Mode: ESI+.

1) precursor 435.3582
{"mz": [98.985, 117.001, 211.108, 229.126, 239.143, 264.226, 267.215, 323.235, 324.117, 324.218, 324.242, 324.717, 325.232, 351.243, 352.263, 415.323, 416.205, 433.359], "relInt": [1.000, 0.096, 0.440, 0.093, 0.114, 0.053, 0.050, 0.484, 0.050, 0.034, 0.048, 0.040, 0.074, 0.096, 0.071, 0.085, 0.042, 0.061], "annotation": ["H4O4P+", "", "C8H20O4P+", "", "", "", "", "C16H36O4P+ (loss of C8H16)", "", "", "", "", "", "", "", "", "", ""]}
What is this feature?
Likely formula C24H51O4P ([M+H]+, ion C24H52O4P+). Class: Organic phosphoric acids and derivatives. Estimated probability 0.91. It comes off at 9.1 min.
Ranked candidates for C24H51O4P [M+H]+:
  Tris(2-ethylhexyl)phosphate, CCCCC(CC)COP(=O)(OCC(CC)CCCC)OCC(CC)CCCC (0.30)
  not listed (0.70)

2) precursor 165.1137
{"mz": [83.060, 124.086, 125.083, 148.089, 165.112], "relInt": [0.088, 0.147, 0.086, 0.118, 1.000], "annotation": ["C4H7N2+ (loss of C4H6N2)", "C6H10N3+ (loss of C2H3N)", "C5H9N4+ (loss of C3H4)", "C8H10N3+ (loss of NH3)", "precursor"]}
Annotation?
Ion formula C8H13N4+; adduct and structure open. Estimated probability 1.00. It comes off at 9.9 min.

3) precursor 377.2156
{"mz": [97.101, 125.098, 149.066, 150.050, 160.975, 171.093, 172.084, 179.072, 189.031, 189.112, 190.118, 211.081, 213.173, 215.087, 226.215, 263.085, 270.168, 281.160, 291.083, 299.165, 369.131, 375.185], "relInt": [0.025, 0.068, 0.015, 0.022, 0.021, 0.113, 0.020, 0.015, 0.015, 1.000, 0.110, 0.017, 0.020, 0.017, 0.016, 0.018, 0.025, 0.015, 0.018, 0.015, 0.020, 0.016], "annotation": ["", "C8H13O+", "", "", "", "", "", "", "", "C9H17O4+ (loss of C9H16O4)", "", "", "", "", "", "", "", "", "", "", "", ""]}
What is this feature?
Ion formula C18H33O8+; adduct and structure open. Class: Fatty Acyls. Estimated probability 1.00. It comes off at 3.1 min.

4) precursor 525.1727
{"mz": [133.083, 177.112, 199.168, 200.171, 227.195, 243.190, 283.174, 331.205, 331.230, 331.263, 337.094, 352.276, 353.212, 522.309, 525.175], "relInt": [0.072, 0.042, 1.000, 0.241, 0.010, 0.017, 0.012, 0.013, 0.011, 0.014, 0.010, 0.010, 0.010, 0.012, 0.346], "annotation": ["", "C8H17O4+", "C12H23O2+", "", "", "", "", "", "", "", "", "", "", "", "precursor"]}
Which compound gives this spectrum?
Likely formula C26H30O10 ([M+Na]+, ion C26H30NaO10+). Another ion of the same compound would help confirm this. Estimated probability 0.90. It comes off at 5.6 min.

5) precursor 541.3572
{"mz": [127.116, 133.064, 133.086, 171.097, 171.137, 172.142, 177.113, 215.167, 216.185, 229.934, 265.155, 268.154, 303.219, 305.061, 333.207, 371.235, 391.250, 395.481, 426.138, 463.074, 497.296, 541.360], "relInt": [0.018, 0.014, 0.047, 0.028, 1.000, 0.107, 0.049, 0.026, 0.016, 0.017, 0.017, 0.017, 0.064, 0.015, 0.019, 0.018, 0.021, 0.024, 0.015, 0.017, 0.017, 0.128], "annotation": ["", "", "C6H13O3+", "", "C10H19O2+", "", "C8H17O4+", "", "", "", "", "", "C16H31O5+", "", "", "", "", "", "", "", "", "precursor"]}
Identity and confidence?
Likely formula C26H52O11 ([M+H]+, ion C26H53O11+). Class: Fatty Acyls. Estimated probability 0.96. It comes off at 5.0 min.
Ranked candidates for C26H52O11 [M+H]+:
  CCCCCCCC(=O)OCCOCCOCCOCCOCCOCCOCCOCCOCCO (0.51)
  CCCCC(CC)C(=O)OCCOCCOCCOCCOCCOCCOCCOCCOCCO (0.14)
  not listed (0.35)

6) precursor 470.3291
{"mz": [133.084, 171.136, 172.141, 177.111, 453.304, 454.310, 455.295, 470.331], "relInt": [0.032, 1.000, 0.117, 0.013, 0.238, 0.046, 0.012, 0.320], "annotation": ["", "C10H19O2+", "", "", "C22H45O9+ (loss of NH3)", "", "", "precursor"]}
Annotation?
Likely formula C22H44O9 ([M+NH4]+, ion C22H48NO9+). Class: Fatty Acyls. Estimated probability 0.99. It comes off at 4.9 min.
Ranked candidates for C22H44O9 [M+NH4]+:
  CCCCCCCC(=O)OCCOCCOCCOCCOCCOCCOCCO (0.49)
  CCCCC(CC)C(=O)OCCOCCOCCOCCOCCOCCOCCO (0.25)
  not listed (0.26)

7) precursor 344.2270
{"mz": [89.061, 105.031, 133.085, 134.090, 163.076, 164.073, 177.111, 178.113, 185.074, 221.139, 239.145, 283.174, 327.113, 327.200, 328.143, 328.205, 329.210, 344.227], "relInt": [0.069, 0.010, 0.122, 0.012, 0.088, 0.017, 0.083, 0.020, 0.010, 0.023, 0.030, 0.027, 0.025, 1.000, 0.026, 0.169, 0.015, 0.138], "annotation": ["C4H9O2+ (piece *CCOCCO)", "", "C6H13O3+ (piece *CCOCCOCCO)", "", "C10H11O2+ (loss of C4H23NO6)", "", "C8H17O4+ (piece *CCOCCOCCOCCO)", "", "", "", "", "", "", "C14H31O8+ (loss of NH3)", "", "", "", "precursor"]}
Identity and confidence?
C14H30O8, seen as [M+NH4]+; assigned to heptaethylene glycol, OCCOCCOCCOCCOCCOCCOCCO. Class: Organooxygen compounds. Estimated probability 0.95. It comes off at 2.3 min.
Ranked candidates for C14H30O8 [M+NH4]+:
  heptaethylene glycol, OCCOCCOCCOCCOCCOCCOCCO (0.95)
  not listed (0.05)

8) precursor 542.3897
{"mz": [133.085, 134.042, 177.104, 178.117, 191.103, 199.120, 199.169, 200.173, 201.174, 222.146, 233.082, 243.193, 308.115, 337.104, 385.240, 432.232, 483.247, 525.307, 525.358, 526.297, 526.370, 542.390], "relInt": [0.065, 0.016, 0.029, 0.017, 0.018, 0.044, 1.000, 0.161, 0.043, 0.016, 0.024, 0.015, 0.014, 0.035, 0.014, 0.016, 0.015, 0.056, 0.184, 0.028, 0.079, 0.366], "annotation": ["C6H13O3+", "", "", "", "", "", "C12H23O2+", "", "", "", "", "", "", "", "", "", "", "", "C26H53O10+ (loss of NH3)", "", "", "precursor"]}
What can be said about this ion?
Likely formula C26H52O10 ([M+NH4]+, ion C26H56NO10+). Class: Fatty Acyls. Estimated probability 0.95. It comes off at 5.6 min.
Ranked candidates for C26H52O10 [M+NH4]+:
  CCCCCCCCCC(=O)OCCOCCOCCOCCOCCOCCOCCOCCO (0.46)
  not listed (0.54)

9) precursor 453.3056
{"mz": [109.102, 133.085, 139.033, 159.094, 162.080, 170.155, 171.136, 177.097, 200.178, 205.159, 243.023, 277.225, 293.111, 307.125, 335.225, 378.299, 417.074, 417.289, 435.272, 437.338, 451.255, 451.294], "relInt": [0.122, 0.099, 0.091, 0.077, 0.092, 0.081, 1.000, 0.099, 0.073, 0.082, 0.081, 0.082, 0.115, 0.071, 0.064, 0.100, 0.102, 0.077, 0.076, 0.100, 0.143, 0.071], "annotation": ["C8H13+", "C6H13O3+", "", "", "", "", "C10H19O2+", "", "", "C14H21O+", "", "", "", "", "C20H31O4+ (loss of C2H14O5)", "", "", "C22H41O7+ (loss of 2 H2O)", "", "", "", ""]}
Annotation?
Ion formula C22H45O9+; adduct and structure open. Another ion of the same compound would help confirm this. Estimated probability 0.95. It comes off at 5.0 min.

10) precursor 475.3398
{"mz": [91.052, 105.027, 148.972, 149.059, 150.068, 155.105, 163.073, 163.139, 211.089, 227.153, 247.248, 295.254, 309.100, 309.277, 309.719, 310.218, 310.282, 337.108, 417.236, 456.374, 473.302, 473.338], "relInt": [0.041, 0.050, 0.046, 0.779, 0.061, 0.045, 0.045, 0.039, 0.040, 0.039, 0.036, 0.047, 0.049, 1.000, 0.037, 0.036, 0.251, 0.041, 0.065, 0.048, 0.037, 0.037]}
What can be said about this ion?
Unknown. It comes off at 8.8 min.

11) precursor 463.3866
{"mz": [85.109, 98.985, 100.987, 116.994, 153.092, 211.068, 211.111, 212.053, 212.122, 239.106, 239.143, 239.188, 240.146, 257.141, 280.171, 323.189, 323.236, 324.229, 332.317, 351.261, 352.255, 463.388], "relInt": [0.012, 1.000, 0.017, 0.029, 0.018, 0.030, 0.235, 0.017, 0.014, 0.014, 0.146, 0.012, 0.020, 0.018, 0.015, 0.014, 0.143, 0.013, 0.017, 0.103, 0.023, 0.274], "annotation": ["", "H4O4P+", "", "", "", "", "", "", "", "", "", "", "", "", "", "", "C16H36O4P+ (loss of C10H20)", "", "", "", "", "precursor"]}
Which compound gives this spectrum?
Likely formula C26H55O4P ([M+H]+, ion C26H56O4P+). Class: Organic phosphoric acids and derivatives. Estimated probability 0.95. It comes off at 9.5 min.
Ranked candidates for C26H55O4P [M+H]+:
  decyl dioctyl phosphate, CCCCCCCCCCOP(=O)(OCCCCCCCC)OCCCCCCCC (0.46)
  decyl bis(6-methylheptyl) phosphate, CCCCCCCCCCOP(=O)(OCCCCCC(C)C)OCCCCCC(C)C (0.08)
  bis(2-ethylhexyl) 8-methylnonyl phosphate, CCCCC(CC)COP(=O)(OCCCCCCCC(C)C)OCC(CC)CCCC (0.03)
  CCCCCCCCCCOP(=O)(OCC(CC)CCCC)OCC(CC)CCCC (in silico) (0.03)
  not listed (0.40)

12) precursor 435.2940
{"mz": [89.063, 101.094, 111.046, 145.099, 145.124, 146.114, 155.071, 157.085, 163.131, 165.133, 173.078, 199.167, 217.106, 218.113, 219.123, 255.160, 256.162, 273.129, 273.167, 291.182, 317.198, 318.201], "relInt": [0.062, 0.089, 0.138, 0.081, 0.652, 0.058, 0.781, 0.142, 0.647, 0.063, 0.107, 0.071, 0.428, 0.132, 0.059, 0.444, 0.100, 0.094, 0.367, 0.094, 1.000, 0.198], "annotation": ["", "", "", "", "C8H17O2+", "", "C8H11O3+", "C8H13O3+", "C8H19O3+", "", "", "", "C10H17O5+", "", "", "", "", "", "C14H25O5+ (loss of C8H18O3)", "", "C16H29O6+ (loss of C6H14O2)", ""]}
Best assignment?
Formula C22H42O8, ion [M+H]+. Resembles Bis[2-(2-butoxyethoxy)ethyl] hexandioate (CCCCOCCOCCOC(=O)CCCCC(=O)OCCOCCOCCCC) but not peak for peak; possibly an isomer. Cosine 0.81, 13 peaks. It comes off at 6.0 min.

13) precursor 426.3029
{"mz": [171.078, 171.137, 172.140, 177.113, 283.177, 303.215, 409.198, 409.278, 410.282, 426.304], "relInt": [0.026, 1.000, 0.127, 0.016, 0.024, 0.019, 0.011, 0.248, 0.038, 0.116], "annotation": ["", "C10H19O2+", "", "", "", "", "", "C20H41O8+ (loss of NH3)", "", "precursor"]}
What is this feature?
Likely formula C20H40O8 ([M+NH4]+, ion C20H44NO8+). Class: Fatty Acyls. Estimated probability 0.99. It comes off at 4.9 min.
Ranked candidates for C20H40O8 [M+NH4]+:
  CCCCCCCC(=O)OCCOCCOCCOCCOCCOCCO (0.32)
  CCCCC(CC)C(=O)OCCOCCOCCOCCOCCOCCO (0.26)
  not listed (0.42)

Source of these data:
Source given for the study: environmental samples
Instrument: maXis
Method: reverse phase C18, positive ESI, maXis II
Material: soil swab near human cadaver
Treatment: cadaver decomposition
Setting: temperate forest facility
Data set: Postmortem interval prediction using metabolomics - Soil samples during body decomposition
